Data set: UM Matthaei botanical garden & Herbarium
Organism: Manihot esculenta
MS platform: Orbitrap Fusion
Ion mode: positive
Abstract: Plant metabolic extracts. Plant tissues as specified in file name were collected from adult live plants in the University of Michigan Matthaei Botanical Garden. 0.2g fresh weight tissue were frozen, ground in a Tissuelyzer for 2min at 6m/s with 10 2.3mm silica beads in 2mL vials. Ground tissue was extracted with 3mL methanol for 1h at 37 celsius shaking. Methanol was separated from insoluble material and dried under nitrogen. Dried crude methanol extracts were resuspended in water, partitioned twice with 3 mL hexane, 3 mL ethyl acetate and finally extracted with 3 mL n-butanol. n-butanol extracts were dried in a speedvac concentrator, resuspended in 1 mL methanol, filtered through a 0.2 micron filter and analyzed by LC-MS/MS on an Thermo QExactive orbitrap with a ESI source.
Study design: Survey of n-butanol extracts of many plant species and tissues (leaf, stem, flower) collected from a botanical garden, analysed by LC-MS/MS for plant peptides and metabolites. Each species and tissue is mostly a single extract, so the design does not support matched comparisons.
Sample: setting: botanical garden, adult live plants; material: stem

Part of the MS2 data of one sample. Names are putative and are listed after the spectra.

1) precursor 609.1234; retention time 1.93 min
mz=465.0816 int=15.9 (C24H17O10+) / mz=441.0796 int=38.9 / mz=435.0708 int=15.8 (C23H15O9+) / mz=425.0854 int=22.5 (C22H17O9+) / mz=423.0695 int=59.7 (C22H15O9+) / mz=317.0645 int=20.5 (C16H13O7+)
mz=305.0652 int=25.9 (C15H13O7+) / mz=303.0499 int=16.1 (C15H11O7+) / mz=299.0543 int=21.9 (C16H11O6+) / mz=287.0541 int=100.0 (C15H11O6+) / mz=275.0552 int=33.4 (C14H11O6+) / mz=263.0541 int=60.0 (C13H11O6+)
mz=245.0434 int=46.2 / mz=179.0332 int=63.8 (C9H7O4+) / mz=155.0338 int=15.6 (C7H7O4+) / mz=151.0385 int=29.2 (C8H7O3+) / mz=139.0387 int=83.1 (C7H7O3+) / mz=127.0387 int=49.9 (C6H7O3+)
2) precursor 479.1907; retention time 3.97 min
mz=375.1434 int=18.4 (C20H23O7+) / mz=374.1356 int=5.7 / mz=357.1328 int=5.0 (C20H21O6+) / mz=343.1144 int=6.7 / mz=339.1229 int=13.6 / mz=337.2789 int=6.6
mz=324.0984 int=5.4 / mz=315.1215 int=10.3 (C18H19O5+) / mz=307.0952 int=5.8 / mz=233.0804 int=6.8 (C13H13O4+) / mz=221.0804 int=5.8 (C12H13O4+) / mz=203.0696 int=19.0 (C12H11O3+)
mz=191.0699 int=9.7 (C11H11O3+) / mz=167.0699 int=100.0 (C9H11O3+) / mz=161.0596 int=6.3 (C10H9O2+) / mz=155.0703 int=9.8 (C8H11O3+) / mz=153.0537 int=5.5 / mz=107.0490 int=5.1 (C7H7O+)
3) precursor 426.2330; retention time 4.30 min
mz=348.8550 int=2.5 / mz=309.1188 int=2.4 / mz=183.1577 int=1.9 / mz=164.0913 int=10.7 (C6H14NO4+) / mz=163.0596 int=2.6 / mz=147.0650 int=37.3 (C6H11O4+)
mz=145.0494 int=8.9 (C6H9O4+) / mz=129.0545 int=82.4 (C6H9O3+) / mz=127.0387 int=6.5 (C6H7O3+) / mz=111.0443 int=4.7 (C6H7O2+) / mz=97.0284 int=3.2 / mz=95.0087 int=1.9
mz=85.0288 int=100.0 (C4H5O2+) / mz=83.0495 int=4.8 (C5H7O+) / mz=75.0444 int=5.2 (C3H7O2+) / mz=71.0497 int=51.0 (C4H7O+) / mz=57.0341 int=3.0 / mz=55.0552 int=1.8

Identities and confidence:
1 (609.1234): The ion is C30H25O14+.
2 (479.1907): The ion is C24H31O10+. (p = 0.92)
3 (426.2330): C18H36NO10+; most likely C18H32O10 as [M+NH4]+. No structure assigned.
Chance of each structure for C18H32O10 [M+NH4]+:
  0.17 CCC=CCCOC1OC(COC2OC(C)C(O)C(O)C2O)C(O)C(O)C1O
  0.83 other
